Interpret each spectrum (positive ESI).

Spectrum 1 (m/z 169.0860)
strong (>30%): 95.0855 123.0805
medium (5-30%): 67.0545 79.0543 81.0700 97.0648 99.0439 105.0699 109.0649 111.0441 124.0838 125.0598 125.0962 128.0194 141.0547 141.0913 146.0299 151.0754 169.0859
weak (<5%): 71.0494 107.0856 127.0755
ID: The ion is C9H13O3+. Retention time: 2.2 min.
Peak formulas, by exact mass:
- m/z 67.0545 C5H7+
- m/z 71.0494 C4H7O+ (C5H6O2 lost)
- m/z 79.0543 C6H7+ (C3H6O3 lost)
- m/z 81.0700 C6H9+ (C3H4O3 lost)
- m/z 95.0855 C7H11+ (C2H2O3 lost)
- m/z 97.0648 C6H9O+ (C3H4O2 lost)
- m/z 99.0439 C5H7O2+ (C4H6O lost)
- m/z 105.0699 C8H9+ (CH2O2 + H2O lost)
- m/z 107.0856 C8H11+ (CH2O3 lost)
- m/z 109.0649 C7H9O+ (C2H4O2 lost)
- m/z 111.0441 C6H7O2+ (C3H6O lost)
- m/z 123.0805 C8H11O+ (CH2O2 lost)
- m/z 125.0598 C7H9O2+ (C2H4O lost)
- m/z 125.0962 C8H13O+ (CO2 lost)
- m/z 127.0755 C7H11O2+ (C2H2O lost)
- m/z 141.0547 C7H9O3+ (C2H4 lost)
- m/z 141.0913 C8H13O2+ (CO lost)
- m/z 151.0754 C9H11O2+ (H2O lost)
- m/z 169.0859 C9H13O3+ precursor

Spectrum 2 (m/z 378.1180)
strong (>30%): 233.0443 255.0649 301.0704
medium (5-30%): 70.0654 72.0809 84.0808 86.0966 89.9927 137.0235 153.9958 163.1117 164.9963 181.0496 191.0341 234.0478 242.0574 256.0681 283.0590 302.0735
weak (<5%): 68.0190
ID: Likely formula C18H16O8 ([M+NH4]+, ion C18H20NO8+). Retention time: 2.1 min.
Peak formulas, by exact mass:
- m/z 137.0235 C7H5O3+
- m/z 163.1117 C11H15O+
- m/z 181.0496 C9H9O4+
- m/z 191.0341 C10H7O4+
- m/z 233.0443 C12H9O5+
- m/z 242.0574 C14H10O4+•
- m/z 255.0649 C15H11O4+
- m/z 301.0704 C16H13O6+ (C2H7NO2 lost)

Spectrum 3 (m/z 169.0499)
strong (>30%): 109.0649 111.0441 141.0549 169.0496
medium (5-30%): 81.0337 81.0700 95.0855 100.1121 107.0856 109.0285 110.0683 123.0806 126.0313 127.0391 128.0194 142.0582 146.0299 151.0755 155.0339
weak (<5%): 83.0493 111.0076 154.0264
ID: Likely formula C8H8O4 ([M+H]+, ion C8H9O4+). Retention time: 1.9 min.
Peak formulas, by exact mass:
- m/z 81.0337 C5H5O+ (C3H4O3 lost)
- m/z 81.0700 C6H9+ (C2O4 lost)
- m/z 83.0493 C5H7O+ (C3H2O3 lost)
- m/z 109.0285 C6H5O2+ (C2H4O2 lost)
- m/z 111.0076 C5H3O3+ (C3H6O lost)
- m/z 111.0441 C6H7O2+ (C2H2O2 lost)
- m/z 126.0313 C6H6O3+•
- m/z 127.0391 C6H7O3+ (C2H2O lost)
- m/z 141.0549 C7H9O3+ (CO lost)
- m/z 155.0339 C7H7O4+ (CH2 lost)
- m/z 169.0496 C8H9O4+ precursor
Ranked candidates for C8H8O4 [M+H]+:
- 2,6-Dimethoxyquinone, COC1=CC(=O)C=C(OC)C1=O 25%
- 2,5-Dimethoxy-1,4-benzoquinone, COC1=CC(=O)C(OC)=CC1=O 19%
- 2,3-Dimethoxy-1,4-benzoquinone, COC1=C(OC)C(=O)C=CC1=O 7%
- 4,5-dimethoxycyclohexa-3,5-diene-1,2-dione, COC1=CC(=O)C(=O)C=C1OC 4%
- 3,5-dimethoxycyclohexa-3,5-diene-1,2-dione, COC1=CC(=O)C(=O)C(OC)=C1 3%
- not listed 42%

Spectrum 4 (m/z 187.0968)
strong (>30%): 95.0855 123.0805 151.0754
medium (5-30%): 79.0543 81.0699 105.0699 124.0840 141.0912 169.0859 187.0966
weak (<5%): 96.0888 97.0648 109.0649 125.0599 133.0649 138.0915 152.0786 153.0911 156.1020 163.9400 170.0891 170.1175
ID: The ion is C9H15O4+. Retention time: 2.2 min.
Peak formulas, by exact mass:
- m/z 79.0543 C6H7+
- m/z 81.0699 C6H9+
- m/z 95.0855 C7H11+ (C2H4O4 lost)
- m/z 105.0699 C8H9+ (CH6O4 lost)
- m/z 123.0805 C8H11O+ (CH2O2 + H2O lost)
- m/z 141.0912 C8H13O2+ (CH2O2 lost)
- m/z 151.0754 C9H11O2+ (2 H2O lost)
- m/z 169.0859 C9H13O3+ (H2O lost)
- m/z 187.0966 C9H15O4+ precursor

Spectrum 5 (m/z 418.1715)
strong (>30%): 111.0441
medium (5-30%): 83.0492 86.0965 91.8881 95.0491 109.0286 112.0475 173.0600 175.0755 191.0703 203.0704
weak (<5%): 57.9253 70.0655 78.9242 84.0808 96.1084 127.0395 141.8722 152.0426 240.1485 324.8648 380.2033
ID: Likely formula C18H24O10 ([M+NH4]+, ion C18H28NO10+). Retention time: 2.1 min.
Peak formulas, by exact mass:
- m/z 83.0492 C5H7O+
- m/z 95.0491 C6H7O+
- m/z 109.0286 C6H5O2+
- m/z 111.0441 C6H7O2+
- m/z 173.0600 C11H9O2+
- m/z 175.0755 C11H11O2+
- m/z 191.0703 C11H11O3+
- m/z 203.0704 C12H11O3+
Ranked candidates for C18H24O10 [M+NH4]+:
- OCc1ccc(COCc2ccc(COC3OC(CO)C(O)C(O)C3O)o2)o1 (in silico) 15%
- not listed 85%

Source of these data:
Source: Homo sapiens
Mass spectrometer: Q Exactive
Clinical group: schizophrenia
Material: stool
Method: positive mode, Q Exactive
Study: Schizophrenia and aging study
Tags: Metabolomics, Stool, LC/MS
